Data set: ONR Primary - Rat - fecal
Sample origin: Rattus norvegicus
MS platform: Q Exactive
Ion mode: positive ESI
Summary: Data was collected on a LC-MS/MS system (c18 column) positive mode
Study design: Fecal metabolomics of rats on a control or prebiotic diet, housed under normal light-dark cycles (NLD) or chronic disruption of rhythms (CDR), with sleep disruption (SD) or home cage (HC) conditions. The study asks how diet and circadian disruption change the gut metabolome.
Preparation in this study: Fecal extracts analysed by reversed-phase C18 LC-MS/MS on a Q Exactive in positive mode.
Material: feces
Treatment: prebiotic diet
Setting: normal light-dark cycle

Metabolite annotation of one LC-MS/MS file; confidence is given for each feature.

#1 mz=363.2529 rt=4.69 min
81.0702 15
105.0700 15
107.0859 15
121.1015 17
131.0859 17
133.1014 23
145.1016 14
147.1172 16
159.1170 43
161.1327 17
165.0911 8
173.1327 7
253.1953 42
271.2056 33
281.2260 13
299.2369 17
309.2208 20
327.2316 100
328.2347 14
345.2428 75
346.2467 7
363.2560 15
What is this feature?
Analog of Digitoxigenin (CC12CCC(O)CC1CCC1C2CCC2(C)C(C3=CC(=O)OC3)CCC12O); mass difference -12.0000, -C. So [M+H]+ of C22H34O4. The link is tentative.
Assigned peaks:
81.0702 = C6H9+
105.0700 = C8H9+
107.0859 = C8H11+
121.1015 = C9H13+
131.0859 = C10H11+
133.1014 = C10H13+
145.1016 = C11H13+
147.1172 = C11H15+
159.1170 = C12H15+
161.1327 = C12H17+
165.0911 = C10H13O2+ (loss of C12H22O2)
173.1327 = C13H17+ (loss of C9H18O4)
281.2260 = C21H29+ (loss of CH6O4)
309.2208 = C22H29O+ (loss of 3 H2O)
327.2316 = C22H31O2+ (loss of 2 H2O)
345.2428 = C22H33O3+ (loss of H2O)
363.2560 = C22H35O4+ (precursor)

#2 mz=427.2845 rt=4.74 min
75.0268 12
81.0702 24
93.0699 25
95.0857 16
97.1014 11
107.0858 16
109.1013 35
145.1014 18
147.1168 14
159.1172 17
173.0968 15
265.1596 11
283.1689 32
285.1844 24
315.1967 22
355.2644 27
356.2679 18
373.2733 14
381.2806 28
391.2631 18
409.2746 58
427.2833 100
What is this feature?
Composition C27H39O4+; not identified further. Estimated probability 0.99.
Assigned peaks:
81.0702 = C6H9+
93.0699 = C7H9+
95.0857 = C7H11+
97.1014 = C7H13+
107.0858 = C8H11+
109.1013 = C8H13+
145.1014 = C11H13+
147.1168 = C11H15+
159.1172 = C12H15+
173.0968 = C12H13O+
265.1596 = C19H21O+ (loss of C8H18O3)
283.1689 = C19H23O2+ (loss of C8H16O2)
285.1844 = C19H25O2+ (loss of C8H14O2)
315.1967 = C20H27O3+ (loss of C7H12O)
355.2644 = C24H35O2+ (loss of C3H4O2)
373.2733 = C24H37O3+ (loss of C3H2O)
381.2806 = C26H37O2+ (loss of CH2O2)
391.2631 = C27H35O2+ (loss of 2 H2O)
409.2746 = C27H37O3+ (loss of H2O)
427.2833 = C27H39O4+ (precursor)

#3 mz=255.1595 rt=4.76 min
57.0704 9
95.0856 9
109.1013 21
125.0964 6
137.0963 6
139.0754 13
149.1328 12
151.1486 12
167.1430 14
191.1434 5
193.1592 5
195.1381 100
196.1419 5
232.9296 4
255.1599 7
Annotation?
C14H23O4+; most likely C14H22O4 as [M+H]+. No structure assigned. Estimated probability 0.90.
Assigned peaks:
57.0704 = C4H9+ (loss of C10H14O4)
95.0856 = C7H11+ (loss of C7H12O4)
109.1013 = C8H13+ (loss of C6H10O4)
125.0964 = C8H13O+ (loss of C6H10O3)
137.0963 = C9H13O+ (loss of C5H10O3)
139.0754 = C8H11O2+ (loss of C6H12O2)
149.1328 = C11H17+ (loss of C3H6O4)
151.1486 = C11H19+ (loss of C3H4O4)
167.1430 = C11H19O+ (loss of C3H4O3)
191.1434 = C13H19O+ (loss of CH2O2 + H2O)
193.1592 = C13H21O+ (loss of CH2O3)
195.1381 = C12H19O2+ (loss of C2H4O2)
255.1599 = C14H23O4+ (precursor)

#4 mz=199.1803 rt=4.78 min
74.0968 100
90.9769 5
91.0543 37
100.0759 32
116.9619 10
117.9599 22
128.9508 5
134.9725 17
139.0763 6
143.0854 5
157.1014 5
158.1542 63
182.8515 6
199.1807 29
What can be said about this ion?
Composition C11H23N2O+; not identified further. Estimated probability 0.96.
Assigned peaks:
74.0968 = C4H12N+ (loss of C7H11NO)
91.0543 = C7H7+ (loss of C4H16N2O)
100.0759 = C5H10NO+ (loss of C6H13N)
158.1542 = C9H20NO+ (loss of C2H3N)
199.1807 = C11H23N2O+ (precursor)

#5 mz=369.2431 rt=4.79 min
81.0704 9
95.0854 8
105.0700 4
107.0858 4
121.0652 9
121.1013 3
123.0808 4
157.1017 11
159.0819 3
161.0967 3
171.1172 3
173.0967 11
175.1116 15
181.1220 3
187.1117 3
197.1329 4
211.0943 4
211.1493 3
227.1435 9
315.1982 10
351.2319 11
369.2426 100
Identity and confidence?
Composition C24H33O3+; not identified further. Estimated probability 1.00.
Assigned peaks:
81.0704 = C6H9+
95.0854 = C7H11+
105.0700 = C8H9+
107.0858 = C8H11+
121.0652 = C8H9O+
121.1013 = C9H13+
123.0808 = C8H11O+
157.1017 = C12H13+
161.0967 = C11H13O+
171.1172 = C13H15+ (loss of C11H18O3)
173.0967 = C12H13O+ (loss of C12H20O2)
175.1116 = C12H15O+ (loss of C12H18O2)
181.1220 = C11H17O2+ (loss of C13H16O)
187.1117 = C13H15O+ (loss of C11H18O2)
197.1329 = C15H17+ (loss of C9H16O3)
211.1493 = C16H19+ (loss of C8H14O3)
227.1435 = C16H19O+ (loss of C8H14O2)
351.2319 = C24H31O2+ (loss of H2O)
369.2426 = C24H33O3+ (precursor)

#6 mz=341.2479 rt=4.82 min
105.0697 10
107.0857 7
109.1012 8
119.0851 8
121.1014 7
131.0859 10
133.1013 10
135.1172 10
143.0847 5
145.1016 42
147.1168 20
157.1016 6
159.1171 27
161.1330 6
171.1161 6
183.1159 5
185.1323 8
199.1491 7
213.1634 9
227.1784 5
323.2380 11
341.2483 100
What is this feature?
Composition C23H33O2+; not identified further. Class: Steroids and steroid derivatives. Estimated probability 1.00.
Assigned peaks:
105.0697 = C8H9+
107.0857 = C8H11+
109.1012 = C8H13+
119.0851 = C9H11+
121.1014 = C9H13+
131.0859 = C10H11+
133.1013 = C10H13+
135.1172 = C10H15+
143.0847 = C11H11+ (loss of C12H22O2)
145.1016 = C11H13+ (loss of C12H20O2)
147.1168 = C11H15+ (loss of C12H18O2)
157.1016 = C12H13+ (loss of C11H20O2)
159.1171 = C12H15+ (loss of C11H18O2)
161.1330 = C12H17+ (loss of C11H16O2)
171.1161 = C13H15+ (loss of C10H18O2)
185.1323 = C14H17+ (loss of C9H16O2)
199.1491 = C15H19+ (loss of C8H14O2)
213.1634 = C16H21+ (loss of C7H12O2)
323.2380 = C23H31O+ (loss of H2O)
341.2483 = C23H33O2+ (precursor)

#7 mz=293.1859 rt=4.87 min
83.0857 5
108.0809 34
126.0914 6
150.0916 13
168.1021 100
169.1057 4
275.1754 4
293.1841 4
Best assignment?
Composition C16H25N2O3+; not identified further. Estimated probability 0.98.
Assigned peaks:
83.0857 = C6H11+
108.0809 = C7H10N+ (loss of C9H15NO3)
126.0914 = C7H12NO+ (loss of C9H13NO2)
150.0916 = C9H12NO+ (loss of C7H13NO2)
168.1021 = C9H14NO2+ (loss of C7H11NO)
275.1754 = C16H23N2O2+ (loss of H2O)
293.1841 = C16H25N2O3+ (precursor)

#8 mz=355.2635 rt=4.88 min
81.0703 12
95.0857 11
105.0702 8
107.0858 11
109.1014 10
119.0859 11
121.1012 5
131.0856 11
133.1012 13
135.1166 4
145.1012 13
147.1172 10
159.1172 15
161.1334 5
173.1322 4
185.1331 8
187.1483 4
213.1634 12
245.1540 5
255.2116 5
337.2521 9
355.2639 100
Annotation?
Composition C24H35O2+; not identified further. Class: Steroids and steroid derivatives. Estimated probability 1.00.
Assigned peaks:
81.0703 = C6H9+
95.0857 = C7H11+
105.0702 = C8H9+
107.0858 = C8H11+
109.1014 = C8H13+
119.0859 = C9H11+
121.1012 = C9H13+
131.0856 = C10H11+
133.1012 = C10H13+
135.1166 = C10H15+
145.1012 = C11H13+
147.1172 = C11H15+
159.1172 = C12H15+ (loss of C12H20O2)
161.1334 = C12H17+ (loss of C12H18O2)
173.1322 = C13H17+ (loss of C11H18O2)
185.1331 = C14H17+ (loss of C10H18O2)
187.1483 = C14H19+ (loss of C10H16O2)
213.1634 = C16H21+ (loss of C8H14O2)
245.1540 = C16H21O2+ (loss of C8H14)
255.2116 = C19H27+ (loss of C5H8O2)
337.2521 = C24H33O+ (loss of H2O)
355.2639 = C24H35O2+ (precursor)

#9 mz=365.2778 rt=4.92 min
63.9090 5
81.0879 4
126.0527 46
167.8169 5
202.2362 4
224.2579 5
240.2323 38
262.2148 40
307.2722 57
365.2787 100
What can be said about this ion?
[M+Na]+ of C19H38N2O3: Lauramidopropyl betaine, CCCCCCCCCCCC(=O)NCCC[N+](C)(C)CC(=O)[O-], or an isomer much like it. Class: Carboxylic acids and derivatives. Estimated probability 0.93.
Assigned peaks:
126.0527 = C4H9NNaO2+
240.2323 = C15H30NO+ (loss of C4H8NNaO2)
262.2148 = C15H29NNaO+ (loss of C4H9NO2)
307.2722 = C17H36N2NaO+ (loss of C2H2O2)
365.2787 = C19H38N2NaO3+ (precursor)
Candidates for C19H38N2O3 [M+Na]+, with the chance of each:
Lauramidopropyl betaine, CCCCCCCCCCCC(=O)NCCC[N+](C)(C)CC(=O)[O-], p=0.93
other, p=0.07

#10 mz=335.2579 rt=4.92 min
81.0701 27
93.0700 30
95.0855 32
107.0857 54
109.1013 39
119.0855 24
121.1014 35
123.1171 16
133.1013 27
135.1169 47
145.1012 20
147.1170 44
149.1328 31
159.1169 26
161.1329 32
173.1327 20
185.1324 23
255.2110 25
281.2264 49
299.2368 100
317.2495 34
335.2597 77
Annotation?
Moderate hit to 11-Keto-pregnanediol, CC(O)C1CCC2C3CCC4CC(O)CCC4(C)C3C(=O)CC12C; C21H34O3 as [M+H]+. The formula is firmer than the structure.
Assigned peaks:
95.0855 = C7H11+
107.0857 = C8H11+
109.1013 = C8H13+
119.0855 = C9H11+
121.1014 = C9H13+
123.1171 = C9H15+
133.1013 = C10H13+
135.1169 = C10H15+
145.1012 = C11H13+ (loss of C10H22O3)
147.1170 = C11H15+ (loss of C10H20O3)
149.1328 = C11H17+ (loss of C10H18O3)
159.1169 = C12H15+ (loss of C9H20O3)
161.1329 = C12H17+ (loss of C9H18O3)
173.1327 = C13H17+ (loss of C8H18O3)
255.2110 = C19H27+ (loss of C2H8O3)
281.2264 = C21H29+ (loss of 3 H2O)
299.2368 = C21H31O+ (loss of 2 H2O)
335.2597 = C21H35O3+ (precursor)

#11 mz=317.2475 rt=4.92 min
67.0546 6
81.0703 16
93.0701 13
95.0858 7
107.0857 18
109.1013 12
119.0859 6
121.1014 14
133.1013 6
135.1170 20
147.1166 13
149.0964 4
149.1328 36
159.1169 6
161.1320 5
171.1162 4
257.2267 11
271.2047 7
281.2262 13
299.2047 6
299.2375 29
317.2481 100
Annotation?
Composition C21H33O2+; not identified further. Estimated probability 1.00.
Assigned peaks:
67.0546 = C5H7+
81.0703 = C6H9+
93.0701 = C7H9+
95.0858 = C7H11+
107.0857 = C8H11+
109.1013 = C8H13+
119.0859 = C9H11+ (loss of C12H22O2)
121.1014 = C9H13+ (loss of C12H20O2)
133.1013 = C10H13+ (loss of C11H20O2)
135.1170 = C10H15+ (loss of C11H18O2)
147.1166 = C11H15+ (loss of C10H18O2)
149.0964 = C10H13O+ (loss of C11H20O)
149.1328 = C11H17+ (loss of C10H16O2)
159.1169 = C12H15+ (loss of C9H18O2)
161.1320 = C12H17+ (loss of C9H16O2)
171.1162 = C13H15+ (loss of C8H18O2)
257.2267 = C19H29+ (loss of C2H4O2)
281.2262 = C21H29+ (loss of 2 H2O)
299.2375 = C21H31O+ (loss of H2O)
317.2481 = C21H33O2+ (precursor)

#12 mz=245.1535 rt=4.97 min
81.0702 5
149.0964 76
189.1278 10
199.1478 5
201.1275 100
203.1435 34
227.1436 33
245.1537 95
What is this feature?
Composition C16H21O2+; not identified further. Estimated probability 1.00.
Assigned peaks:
81.0702 = C6H9+ (loss of C10H12O2)
149.0964 = C10H13O+ (loss of C6H8O)
189.1278 = C13H17O+ (loss of C3H4O)
199.1478 = C15H19+ (loss of CH2O2)
201.1275 = C14H17O+ (loss of C2H4O)
203.1435 = C14H19O+ (loss of C2H2O)
227.1436 = C16H19O+ (loss of H2O)
245.1537 = C16H21O2+ (precursor)

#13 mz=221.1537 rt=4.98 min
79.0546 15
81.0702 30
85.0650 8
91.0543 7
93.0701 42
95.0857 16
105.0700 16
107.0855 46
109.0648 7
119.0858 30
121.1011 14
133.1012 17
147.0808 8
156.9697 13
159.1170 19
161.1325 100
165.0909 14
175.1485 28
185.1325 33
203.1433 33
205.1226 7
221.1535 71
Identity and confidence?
Composition C14H21O2+; not identified further. Estimated probability 1.00.
Assigned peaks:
79.0546 = C6H7+ (loss of C8H14O2)
81.0702 = C6H9+ (loss of C8H12O2)
85.0650 = C5H9O+ (loss of C9H12O)
91.0543 = C7H7+ (loss of C7H14O2)
93.0701 = C7H9+ (loss of C7H12O2)
95.0857 = C7H11+ (loss of C7H10O2)
105.0700 = C8H9+ (loss of C6H12O2)
107.0855 = C8H11+ (loss of C6H10O2)
109.0648 = C7H9O+ (loss of C7H12O)
119.0858 = C9H11+ (loss of C5H10O2)
121.1011 = C9H13+ (loss of C5H8O2)
133.1012 = C10H13+ (loss of C4H8O2)
147.0808 = C10H11O+ (loss of C4H10O)
159.1170 = C12H15+ (loss of C2H6O2)
161.1325 = C12H17+ (loss of C2H4O2)
165.0909 = C10H13O2+ (loss of C4H8)
175.1485 = C13H19+ (loss of CH2O2)
185.1325 = C14H17+ (loss of 2 H2O)
203.1433 = C14H19O+ (loss of H2O)
205.1226 = C13H17O2+ (loss of CH4)
221.1535 = C14H21O2+ (precursor)

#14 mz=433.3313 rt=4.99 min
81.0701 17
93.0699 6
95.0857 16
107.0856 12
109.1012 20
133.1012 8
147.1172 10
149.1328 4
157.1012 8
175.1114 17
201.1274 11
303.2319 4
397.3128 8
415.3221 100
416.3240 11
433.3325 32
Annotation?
Composition C27H45O4+; not identified further. Estimated probability 1.00.
Assigned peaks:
81.0701 = C6H9+
93.0699 = C7H9+
95.0857 = C7H11+
107.0856 = C8H11+
109.1012 = C8H13+
133.1012 = C10H13+
147.1172 = C11H15+
149.1328 = C11H17+
157.1012 = C12H13+
175.1114 = C12H15O+
201.1274 = C14H17O+
303.2319 = C20H31O2+ (loss of C7H14O2)
415.3221 = C27H43O3+ (loss of H2O)
433.3325 = C27H45O4+ (precursor)

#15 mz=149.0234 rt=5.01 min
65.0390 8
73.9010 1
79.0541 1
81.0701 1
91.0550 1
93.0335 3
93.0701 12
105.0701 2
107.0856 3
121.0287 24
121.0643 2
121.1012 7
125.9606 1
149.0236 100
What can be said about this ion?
Composition C8H5O3+; not identified further. Estimated probability 1.00.
Assigned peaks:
65.0390 = C5H5+ (loss of C3O3)
93.0335 = C6H5O+ (loss of C2O2)
121.0287 = C7H5O2+ (loss of CO)
149.0236 = C8H5O3+ (precursor)

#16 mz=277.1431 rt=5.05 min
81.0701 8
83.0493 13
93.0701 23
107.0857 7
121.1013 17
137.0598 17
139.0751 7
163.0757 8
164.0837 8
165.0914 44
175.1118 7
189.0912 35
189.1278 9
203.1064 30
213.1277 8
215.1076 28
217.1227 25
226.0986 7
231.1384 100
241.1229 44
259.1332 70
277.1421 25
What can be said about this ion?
C16H21O4+; most likely C16H20O4 as [M+H]+. No structure assigned. Estimated probability 0.83.
Assigned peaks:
81.0701 = C6H9+ (loss of C10H12O4)
83.0493 = C5H7O+ (loss of C11H14O3)
93.0701 = C7H9+ (loss of C9H12O4)
107.0857 = C8H11+ (loss of C8H10O4)
121.1013 = C9H13+ (loss of C7H8O4)
137.0598 = C8H9O2+ (loss of C8H12O2)
139.0751 = C8H11O2+ (loss of C8H10O2)
163.0757 = C10H11O2+ (loss of C6H10O2)
165.0914 = C10H13O2+ (loss of C6H8O2)
175.1118 = C12H15O+ (loss of C4H6O3)
189.0912 = C12H13O2+ (loss of C4H8O2)
189.1278 = C13H17O+ (loss of C3H4O3)
203.1064 = C13H15O2+ (loss of C3H6O2)
213.1277 = C15H17O+ (loss of CH2O2 + H2O)
215.1076 = C14H15O2+ (loss of C2H6O2)
217.1227 = C14H17O2+ (loss of C2H4O2)
231.1384 = C15H19O2+ (loss of CH2O2)
241.1229 = C16H17O2+ (loss of 2 H2O)
259.1332 = C16H19O3+ (loss of H2O)
277.1421 = C16H21O4+ (precursor)
Candidates, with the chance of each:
CC1=C(C)C(=O)C(CCC2(C)CCC(=O)O2)=C(C)C1=O as [M+H]+, p=0.21
CC(=CCC1=C(C)C(=O)C(C)=C(C)C1=O)CCC(=O)O as [M+H]+, p=0.16
Tocopheronic acid, CC1=C(C)C(=O)C(CCC(C)(O)CCC(=O)O)=C(C)C1=O as [M+H-H2O]+, p=0.07
other, p=0.56

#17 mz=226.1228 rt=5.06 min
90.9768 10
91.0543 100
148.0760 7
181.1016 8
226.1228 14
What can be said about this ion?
Composition C15H16NO+; not identified further. Estimated probability 1.00.
Assigned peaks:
91.0543 = C7H7+ (loss of C8H9NO)
148.0760 = C9H10NO+ (loss of C6H6)
181.1016 = C14H13+ (loss of CH3NO)
226.1228 = C15H16NO+ (precursor)

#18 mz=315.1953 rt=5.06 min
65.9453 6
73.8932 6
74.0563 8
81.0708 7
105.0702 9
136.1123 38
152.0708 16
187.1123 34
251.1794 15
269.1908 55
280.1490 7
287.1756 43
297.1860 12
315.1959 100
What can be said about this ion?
Composition C20H27O3+; not identified further. Estimated probability 0.99.
Assigned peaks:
81.0708 = C6H9+
105.0702 = C8H9+
187.1123 = C13H15O+ (loss of C7H12O2)
251.1794 = C19H23+ (loss of CH2O2 + H2O)
269.1908 = C19H25O+ (loss of CH2O2)
297.1860 = C20H25O2+ (loss of H2O)
315.1959 = C20H27O3+ (precursor)

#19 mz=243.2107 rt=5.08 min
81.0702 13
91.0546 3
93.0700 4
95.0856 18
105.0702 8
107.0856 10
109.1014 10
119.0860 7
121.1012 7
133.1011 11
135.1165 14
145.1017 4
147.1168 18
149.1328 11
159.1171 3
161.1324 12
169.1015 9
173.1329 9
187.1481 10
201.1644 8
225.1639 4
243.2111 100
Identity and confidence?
Composition C18H27+; not identified further. Estimated probability 1.00.
Assigned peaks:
81.0702 = C6H9+ (loss of C12H18)
91.0546 = C7H7+ (loss of C11H20)
93.0700 = C7H9+ (loss of C11H18)
95.0856 = C7H11+ (loss of C11H16)
105.0702 = C8H9+ (loss of C10H18)
107.0856 = C8H11+ (loss of C10H16)
109.1014 = C8H13+ (loss of C10H14)
119.0860 = C9H11+ (loss of C9H16)
121.1012 = C9H13+ (loss of C9H14)
133.1011 = C10H13+ (loss of C8H14)
135.1165 = C10H15+ (loss of C8H12)
145.1017 = C11H13+ (loss of C7H14)
147.1168 = C11H15+ (loss of C7H12)
149.1328 = C11H17+ (loss of C7H10)
159.1171 = C12H15+ (loss of C6H12)
161.1324 = C12H17+ (loss of C6H10)
173.1329 = C13H17+ (loss of C5H10)
187.1481 = C14H19+ (loss of C4H8)
201.1644 = C15H21+ (loss of C3H6)
243.2111 = C18H27+ (precursor)

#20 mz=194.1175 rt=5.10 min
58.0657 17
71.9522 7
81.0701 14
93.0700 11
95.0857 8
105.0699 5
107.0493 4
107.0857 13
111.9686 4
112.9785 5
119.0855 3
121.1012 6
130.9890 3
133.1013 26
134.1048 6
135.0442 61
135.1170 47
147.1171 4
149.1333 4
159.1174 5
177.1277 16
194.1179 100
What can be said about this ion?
Composition C11H16NO2+; not identified further. Estimated probability 1.00.
Assigned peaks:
58.0657 = C3H8N+ (loss of C8H8O2)
81.0701 = C6H9+ (loss of C5H7NO2)
93.0700 = C7H9+ (loss of C4H7NO2)
95.0857 = C7H11+ (loss of C4H5NO2)
105.0699 = C8H9+ (loss of C3H7NO2)
107.0493 = C7H7O+ (loss of C4H9NO)
107.0857 = C8H11+ (loss of C3H5NO2)
119.0855 = C9H11+ (loss of C2H5NO2)
121.1012 = C9H13+ (loss of C2H3NO2)
133.1013 = C10H13+ (loss of CH3NO2)
135.0442 = C8H7O2+ (loss of C3H9N)
135.1170 = C10H15+ (loss of CHNO2)
194.1179 = C11H16NO2+ (precursor)
Candidates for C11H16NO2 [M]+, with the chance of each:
(4-carboxyphenyl)methyl-trimethylazanium, C[N+](C)(C)Cc1ccc(C(=O)O)cc1, p=0.30
other, p=0.70

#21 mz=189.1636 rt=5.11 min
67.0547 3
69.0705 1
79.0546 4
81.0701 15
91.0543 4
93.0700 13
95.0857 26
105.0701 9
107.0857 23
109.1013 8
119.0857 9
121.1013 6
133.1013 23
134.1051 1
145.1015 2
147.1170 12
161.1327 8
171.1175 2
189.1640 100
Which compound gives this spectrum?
Composition C14H21+; not identified further. Estimated probability 1.00.
Assigned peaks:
67.0547 = C5H7+ (loss of C9H14)
69.0705 = C5H9+ (loss of C9H12)
79.0546 = C6H7+ (loss of C8H14)
81.0701 = C6H9+ (loss of C8H12)
91.0543 = C7H7+ (loss of C7H14)
93.0700 = C7H9+ (loss of C7H12)
95.0857 = C7H11+ (loss of C7H10)
105.0701 = C8H9+ (loss of C6H12)
107.0857 = C8H11+ (loss of C6H10)
109.1013 = C8H13+ (loss of C6H8)
119.0857 = C9H11+ (loss of C5H10)
121.1013 = C9H13+ (loss of C5H8)
133.1013 = C10H13+ (loss of C4H8)
145.1015 = C11H13+ (loss of C3H8)
147.1170 = C11H15+ (loss of C3H6)
161.1327 = C12H17+ (loss of C2H4)
189.1640 = C14H21+ (precursor)

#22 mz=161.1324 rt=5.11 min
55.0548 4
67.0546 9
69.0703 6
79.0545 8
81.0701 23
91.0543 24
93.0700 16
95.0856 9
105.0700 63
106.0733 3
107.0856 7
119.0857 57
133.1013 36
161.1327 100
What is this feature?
Composition C12H17+; not identified further. Estimated probability 0.99.
Assigned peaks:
55.0548 = C4H7+ (loss of C8H10)
67.0546 = C5H7+ (loss of C7H10)
69.0703 = C5H9+ (loss of C7H8)
79.0545 = C6H7+ (loss of C6H10)
81.0701 = C6H9+ (loss of C6H8)
91.0543 = C7H7+ (loss of C5H10)
93.0700 = C7H9+ (loss of C5H8)
95.0856 = C7H11+ (loss of C5H6)
105.0700 = C8H9+ (loss of C4H8)
107.0856 = C8H11+ (loss of C4H6)
119.0857 = C9H11+ (loss of C3H6)
133.1013 = C10H13+ (loss of C2H4)
161.1327 = C12H17+ (precursor)

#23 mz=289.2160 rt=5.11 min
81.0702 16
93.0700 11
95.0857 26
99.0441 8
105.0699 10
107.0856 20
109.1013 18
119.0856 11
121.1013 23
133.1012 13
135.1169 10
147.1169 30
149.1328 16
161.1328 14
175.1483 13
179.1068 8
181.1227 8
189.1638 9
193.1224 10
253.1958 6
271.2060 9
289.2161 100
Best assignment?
Composition C19H29O2+; not identified further. Estimated probability 1.00.
Assigned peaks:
81.0702 = C6H9+
93.0700 = C7H9+ (loss of C12H20O2)
95.0857 = C7H11+ (loss of C12H18O2)
99.0441 = C5H7O2+ (loss of C14H22)
105.0699 = C8H9+ (loss of C11H20O2)
107.0856 = C8H11+ (loss of C11H18O2)
109.1013 = C8H13+ (loss of C11H16O2)
119.0856 = C9H11+ (loss of C10H18O2)
121.1013 = C9H13+ (loss of C10H16O2)
133.1012 = C10H13+ (loss of C9H16O2)
135.1169 = C10H15+ (loss of C9H14O2)
147.1169 = C11H15+ (loss of C8H14O2)
149.1328 = C11H17+ (loss of C8H12O2)
161.1328 = C12H17+ (loss of C7H12O2)
175.1483 = C13H19+ (loss of C6H10O2)
179.1068 = C11H15O2+ (loss of C8H14)
181.1227 = C11H17O2+ (loss of C8H12)
189.1638 = C14H21+ (loss of C5H8O2)
193.1224 = C12H17O2+ (loss of C7H12)
253.1958 = C19H25+ (loss of 2 H2O)
271.2060 = C19H27O+ (loss of H2O)
289.2161 = C19H29O2+ (precursor)

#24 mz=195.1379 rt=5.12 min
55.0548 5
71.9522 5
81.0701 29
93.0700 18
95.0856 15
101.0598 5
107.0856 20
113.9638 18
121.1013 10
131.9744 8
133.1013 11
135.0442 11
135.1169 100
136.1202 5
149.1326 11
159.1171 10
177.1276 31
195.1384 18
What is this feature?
Composition C12H19O2+; not identified further. Estimated probability 1.00.
Assigned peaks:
55.0548 = C4H7+ (loss of C8H12O2)
81.0701 = C6H9+ (loss of C6H10O2)
93.0700 = C7H9+ (loss of C5H10O2)
95.0856 = C7H11+ (loss of C5H8O2)
101.0598 = C5H9O2+ (loss of C7H10)
107.0856 = C8H11+ (loss of C4H8O2)
121.1013 = C9H13+ (loss of C3H6O2)
133.1013 = C10H13+ (loss of C2H6O2)
135.1169 = C10H15+ (loss of C2H4O2)
149.1326 = C11H17+ (loss of CH2O2)
159.1171 = C12H15+ (loss of 2 H2O)
177.1276 = C12H17O+ (loss of H2O)
195.1384 = C12H19O2+ (precursor)

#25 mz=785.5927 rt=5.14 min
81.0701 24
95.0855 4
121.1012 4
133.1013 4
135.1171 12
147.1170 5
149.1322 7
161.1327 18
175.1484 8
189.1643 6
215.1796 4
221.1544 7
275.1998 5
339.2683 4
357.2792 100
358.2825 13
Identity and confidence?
Composition C48H81O8+; not identified further. Estimated probability 1.00.
Assigned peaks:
81.0701 = C6H9+
95.0855 = C7H11+
121.1012 = C9H13+
133.1013 = C10H13+
135.1171 = C10H15+
147.1170 = C11H15+
149.1322 = C11H17+
161.1327 = C12H17+
175.1484 = C13H19+
189.1643 = C14H21+
215.1796 = C16H23+
221.1544 = C14H21O2+
275.1998 = C18H27O2+
339.2683 = C24H35O+
357.2792 = C24H37O2+
Candidates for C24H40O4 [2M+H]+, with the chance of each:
Hyodeoxycholic acid, CC(CCC(=O)O)C1CCC2C3CC(O)C4CC(O)CCC4(C)C3CCC12C, p=0.30
ChenoDeoxyCholic acid, CC(CCC(=O)O)C1CCC2C3C(O)CC4CC(O)CCC4(C)C3CCC12C, p=0.12
CC(CCC(=O)O)C1CCC2C3CCC4CC(O)CCC4(C)C3C(O)CC12C, p=0.04
other, p=0.54
